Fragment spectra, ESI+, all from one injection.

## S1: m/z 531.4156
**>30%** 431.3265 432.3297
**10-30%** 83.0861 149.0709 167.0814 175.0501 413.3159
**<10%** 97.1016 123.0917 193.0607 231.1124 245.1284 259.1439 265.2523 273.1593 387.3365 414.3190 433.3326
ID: Likely formula C32H54N2O4 ([M+H]+, ion C32H55N2O4+). Estimated probability 0.90. RT 8.3 min.
Assigned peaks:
  431.3265: C26H43N2O3+
  413.3159: C26H41N2O2+
  245.1284: C14H17N2O2+
  175.0501: C9H7N2O2+
  167.0814: C8H11N2O2+
  149.0709: C8H9N2O+
  123.0917: C7H11N2+
  97.1016: C7H13+
  83.0861: C6H11+

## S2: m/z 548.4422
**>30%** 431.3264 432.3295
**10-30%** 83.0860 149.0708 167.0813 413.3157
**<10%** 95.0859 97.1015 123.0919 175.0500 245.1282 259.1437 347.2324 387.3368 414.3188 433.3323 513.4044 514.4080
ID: Likely formula C32H54N2O4 ([M+NH4]+, ion C32H58N3O4+). Estimated probability 0.92. RT 8.3 min.
Assigned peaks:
  513.4044: C32H53N2O3+ (loss of H2O + NH3)
  431.3264: C26H43N2O3+
  175.0500: C9H7N2O2+
  167.0813: C8H11N2O2+
  149.0708: C8H9N2O+
  83.0860: C6H11+

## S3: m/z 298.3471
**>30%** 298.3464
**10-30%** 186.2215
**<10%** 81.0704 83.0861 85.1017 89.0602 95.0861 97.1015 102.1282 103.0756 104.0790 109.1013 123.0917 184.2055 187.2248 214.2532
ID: The ion is C20H44N+. Likely class: Organonitrogen compounds. Estimated probability 0.97. RT 8.4 min.
Assigned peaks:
  298.3464: C20H44N+ precursor
  186.2215: C12H28N+
  102.1282: C6H16N+
  97.1015: C7H13+
  85.1017: C6H13+

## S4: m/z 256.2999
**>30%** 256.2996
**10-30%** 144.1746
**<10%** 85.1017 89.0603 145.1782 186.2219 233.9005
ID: The ion is C17H38N+. Likely class: Organonitrogen compounds. Estimated probability 1.00. RT 8.4 min.
Assigned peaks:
  256.2996: C17H38N+ precursor
  186.2219: C12H28N+ (loss of C5H10)
  144.1746: C9H22N+

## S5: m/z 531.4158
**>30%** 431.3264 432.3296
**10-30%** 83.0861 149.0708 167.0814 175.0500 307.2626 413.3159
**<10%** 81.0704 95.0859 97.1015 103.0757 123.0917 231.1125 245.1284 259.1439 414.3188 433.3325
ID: Likely formula C32H54N2O4 ([M+H]+, ion C32H55N2O4+). Estimated probability 0.90. RT 8.4 min.
Assigned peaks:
  431.3264: C26H43N2O3+
  413.3159: C26H41N2O2+
  245.1284: C14H17N2O2+
  175.0500: C9H7N2O2+
  167.0814: C8H11N2O2+
  149.0708: C8H9N2O+
  123.0917: C7H11N2+
  103.0757: C5H11O2+
  97.1015: C7H13+
  95.0859: C7H11+
  83.0861: C6H11+
  81.0704: C6H9+

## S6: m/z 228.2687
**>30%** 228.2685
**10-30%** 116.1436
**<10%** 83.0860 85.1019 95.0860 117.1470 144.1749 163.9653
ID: The ion is C15H34N+. Likely class: Organonitrogen compounds. Estimated probability 0.98. RT 8.4 min.
Assigned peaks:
  228.2685: C15H34N+ precursor
  116.1436: C7H18N+

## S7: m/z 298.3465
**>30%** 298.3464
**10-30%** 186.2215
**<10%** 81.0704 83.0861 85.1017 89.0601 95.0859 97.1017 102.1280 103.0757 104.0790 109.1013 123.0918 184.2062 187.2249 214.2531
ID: The ion is C20H44N+. Likely class: Organonitrogen compounds. Estimated probability 0.97. RT 8.5 min.
Assigned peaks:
  298.3464: C20H44N+ precursor
  186.2215: C12H28N+
  102.1280: C6H16N+

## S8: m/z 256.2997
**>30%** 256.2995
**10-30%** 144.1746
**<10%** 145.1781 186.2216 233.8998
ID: The ion is C17H38N+. Likely class: Organonitrogen compounds. Estimated probability 1.00. RT 8.5 min.
Assigned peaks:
  256.2995: C17H38N+ precursor
  186.2216: C12H28N+ (loss of C5H10)
  144.1746: C9H22N+

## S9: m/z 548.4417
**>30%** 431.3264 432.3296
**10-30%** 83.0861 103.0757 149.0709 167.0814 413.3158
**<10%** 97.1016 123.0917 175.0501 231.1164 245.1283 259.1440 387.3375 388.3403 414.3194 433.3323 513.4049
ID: Likely formula C32H54N2O4 ([M+NH4]+, ion C32H58N3O4+). Estimated probability 0.91. RT 8.5 min.
Assigned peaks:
  513.4049: C32H53N2O3+ (loss of H2O + NH3)
  431.3264: C26H43N2O3+
  387.3375: C25H43N2O+
  245.1283: C14H17N2O2+
  175.0501: C9H7N2O2+
  167.0814: C8H11N2O2+
  149.0709: C8H9N2O+
  123.0917: C7H11N2+
  103.0757: C5H11O2+
  97.1016: C7H13+
  83.0861: C6H11+

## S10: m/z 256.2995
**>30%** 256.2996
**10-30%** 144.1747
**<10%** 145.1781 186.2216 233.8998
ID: The ion is C17H38N+. Likely class: Organonitrogen compounds. Estimated probability 1.00. RT 8.6 min.
Assigned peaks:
  256.2996: C17H38N+ precursor
  186.2216: C12H28N+ (loss of C5H10)
  144.1747: C9H22N+

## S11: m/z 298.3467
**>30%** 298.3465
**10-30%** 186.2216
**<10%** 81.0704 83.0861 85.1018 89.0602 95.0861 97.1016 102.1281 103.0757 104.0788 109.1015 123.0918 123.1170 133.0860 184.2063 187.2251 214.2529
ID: The ion is C20H44N+. Likely class: Organonitrogen compounds. Estimated probability 0.97. RT 8.6 min.
Assigned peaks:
  298.3465: C20H44N+ precursor
  186.2216: C12H28N+
  102.1281: C6H16N+

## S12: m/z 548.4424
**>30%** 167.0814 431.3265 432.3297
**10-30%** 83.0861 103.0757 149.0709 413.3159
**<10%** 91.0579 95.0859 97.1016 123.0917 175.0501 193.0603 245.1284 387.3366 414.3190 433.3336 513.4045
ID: Likely formula C32H54N2O4 ([M+NH4]+, ion C32H58N3O4+). Estimated probability 0.90. RT 8.6 min.
Assigned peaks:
  513.4045: C32H53N2O3+ (loss of H2O + NH3)
  431.3265: C26H43N2O3+
  387.3366: C25H43N2O+
  175.0501: C9H7N2O2+
  167.0814: C8H11N2O2+
  149.0709: C8H9N2O+
  123.0917: C7H11N2+
  103.0757: C5H11O2+
  97.1016: C7H13+
  83.0861: C6H11+

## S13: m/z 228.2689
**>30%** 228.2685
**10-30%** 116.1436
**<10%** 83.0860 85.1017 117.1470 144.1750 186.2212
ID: The ion is C15H34N+. Likely class: Organonitrogen compounds. Estimated probability 0.98. RT 8.6 min.
Assigned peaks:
  228.2685: C15H34N+ precursor
  116.1436: C7H18N+

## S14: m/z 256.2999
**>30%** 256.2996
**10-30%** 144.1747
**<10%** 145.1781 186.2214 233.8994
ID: The ion is C17H38N+. Likely class: Organonitrogen compounds. Estimated probability 1.00. RT 8.7 min.
Assigned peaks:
  256.2996: C17H38N+ precursor
  186.2214: C12H28N+ (loss of C5H10)
  144.1747: C9H22N+

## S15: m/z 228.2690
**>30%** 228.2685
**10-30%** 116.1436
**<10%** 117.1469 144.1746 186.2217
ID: The ion is C15H34N+. Likely class: Organonitrogen compounds. Estimated probability 1.00. RT 8.8 min.
Assigned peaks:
  228.2685: C15H34N+ precursor
  116.1436: C7H18N+

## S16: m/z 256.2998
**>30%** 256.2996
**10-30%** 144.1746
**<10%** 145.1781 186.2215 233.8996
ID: The ion is C17H38N+. Likely class: Organonitrogen compounds. Estimated probability 1.00. RT 8.8 min.
Assigned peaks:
  256.2996: C17H38N+ precursor
  186.2215: C12H28N+ (loss of C5H10)
  144.1746: C9H22N+

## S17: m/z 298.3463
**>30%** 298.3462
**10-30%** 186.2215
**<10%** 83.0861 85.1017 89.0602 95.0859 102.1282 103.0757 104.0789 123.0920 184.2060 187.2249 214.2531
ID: The ion is C20H44N+. Likely class: Organonitrogen compounds. Estimated probability 0.97. RT 8.8 min.
Assigned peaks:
  298.3462: C20H44N+ precursor
  186.2215: C12H28N+
  102.1282: C6H16N+
  85.1017: C6H13+

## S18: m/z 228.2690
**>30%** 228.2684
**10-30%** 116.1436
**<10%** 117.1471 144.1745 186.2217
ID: The ion is C15H34N+. Likely class: Organonitrogen compounds. Estimated probability 1.00. RT 8.9 min.
Assigned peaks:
  228.2684: C15H34N+ precursor
  116.1436: C7H18N+

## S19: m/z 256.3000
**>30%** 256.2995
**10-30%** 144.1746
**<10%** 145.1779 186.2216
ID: The ion is C17H38N+. Likely class: Organonitrogen compounds. Estimated probability 1.00. RT 8.9 min.
Assigned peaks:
  256.2995: C17H38N+ precursor
  186.2216: C12H28N+ (loss of C5H10)
  144.1746: C9H22N+

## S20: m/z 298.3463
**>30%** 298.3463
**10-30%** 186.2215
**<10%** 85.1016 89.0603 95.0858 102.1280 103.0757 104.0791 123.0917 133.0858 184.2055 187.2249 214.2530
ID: The ion is C20H44N+. Likely class: Organonitrogen compounds. Estimated probability 0.97. RT 8.9 min.
Assigned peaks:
  298.3463: C20H44N+ precursor
  186.2215: C12H28N+
  102.1280: C6H16N+

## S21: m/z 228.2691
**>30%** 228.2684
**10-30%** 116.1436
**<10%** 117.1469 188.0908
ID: The ion is C15H34N+. Likely class: Organonitrogen compounds. Estimated probability 1.00. RT 8.9 min.
Assigned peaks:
  228.2684: C15H34N+ precursor
  116.1436: C7H18N+

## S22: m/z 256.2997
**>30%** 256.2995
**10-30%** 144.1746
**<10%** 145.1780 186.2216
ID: The ion is C17H38N+. Likely class: Organonitrogen compounds. Estimated probability 1.00. RT 9.0 min.
Assigned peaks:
  256.2995: C17H38N+ precursor
  186.2216: C12H28N+ (loss of C5H10)
  144.1746: C9H22N+

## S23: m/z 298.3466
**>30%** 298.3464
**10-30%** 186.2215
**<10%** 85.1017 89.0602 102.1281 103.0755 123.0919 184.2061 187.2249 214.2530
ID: The ion is C20H44N+. Likely class: Organonitrogen compounds. Estimated probability 0.97. RT 9.0 min.
Assigned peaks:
  298.3464: C20H44N+ precursor
  186.2215: C12H28N+
  102.1281: C6H16N+

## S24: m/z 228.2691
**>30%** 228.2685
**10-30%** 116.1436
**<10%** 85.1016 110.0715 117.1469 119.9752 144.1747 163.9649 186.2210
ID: The ion is C15H34N+. Likely class: Organonitrogen compounds. Estimated probability 1.00. RT 9.1 min.
Assigned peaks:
  228.2685: C15H34N+ precursor
  116.1436: C7H18N+

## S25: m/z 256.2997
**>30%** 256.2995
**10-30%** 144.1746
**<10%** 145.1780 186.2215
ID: The ion is C17H38N+. Likely class: Organonitrogen compounds. Estimated probability 1.00. RT 9.1 min.
Assigned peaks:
  256.2995: C17H38N+ precursor
  186.2215: C12H28N+ (loss of C5H10)
  144.1746: C9H22N+

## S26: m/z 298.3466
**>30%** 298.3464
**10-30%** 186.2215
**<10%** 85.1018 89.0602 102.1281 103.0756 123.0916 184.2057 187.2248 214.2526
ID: The ion is C20H44N+. Likely class: Organonitrogen compounds. Estimated probability 0.97. RT 9.1 min.
Assigned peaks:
  298.3464: C20H44N+ precursor
  186.2215: C12H28N+
  102.1281: C6H16N+

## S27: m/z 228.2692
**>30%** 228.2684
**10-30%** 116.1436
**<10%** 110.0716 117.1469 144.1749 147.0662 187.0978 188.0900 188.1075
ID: The ion is C15H34N+. Likely class: Organonitrogen compounds. Estimated probability 1.00. RT 9.2 min.
Assigned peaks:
  228.2684: C15H34N+ precursor
  116.1436: C7H18N+

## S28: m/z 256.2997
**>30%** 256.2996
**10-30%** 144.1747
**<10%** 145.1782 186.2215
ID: The ion is C17H38N+. Likely class: Organonitrogen compounds. Estimated probability 1.00. RT 9.2 min.
Assigned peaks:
  256.2996: C17H38N+ precursor
  186.2215: C12H28N+ (loss of C5H10)
  144.1747: C9H22N+

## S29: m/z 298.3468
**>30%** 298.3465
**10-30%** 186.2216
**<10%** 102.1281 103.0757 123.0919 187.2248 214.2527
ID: The ion is C20H44N+. Likely class: Organonitrogen compounds. Estimated probability 0.97. RT 9.2 min.
Assigned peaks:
  298.3465: C20H44N+ precursor
  186.2216: C12H28N+
  102.1281: C6H16N+

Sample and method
Organism or sample type: Homo sapiens
Acquired on: Q Exactive
Study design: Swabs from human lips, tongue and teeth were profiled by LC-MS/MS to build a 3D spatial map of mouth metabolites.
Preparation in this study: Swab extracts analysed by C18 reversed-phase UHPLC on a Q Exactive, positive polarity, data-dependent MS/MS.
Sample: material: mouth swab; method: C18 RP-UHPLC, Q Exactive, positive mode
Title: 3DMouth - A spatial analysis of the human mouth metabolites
Tags: Human, Swab, Mouth, Teeth
Repository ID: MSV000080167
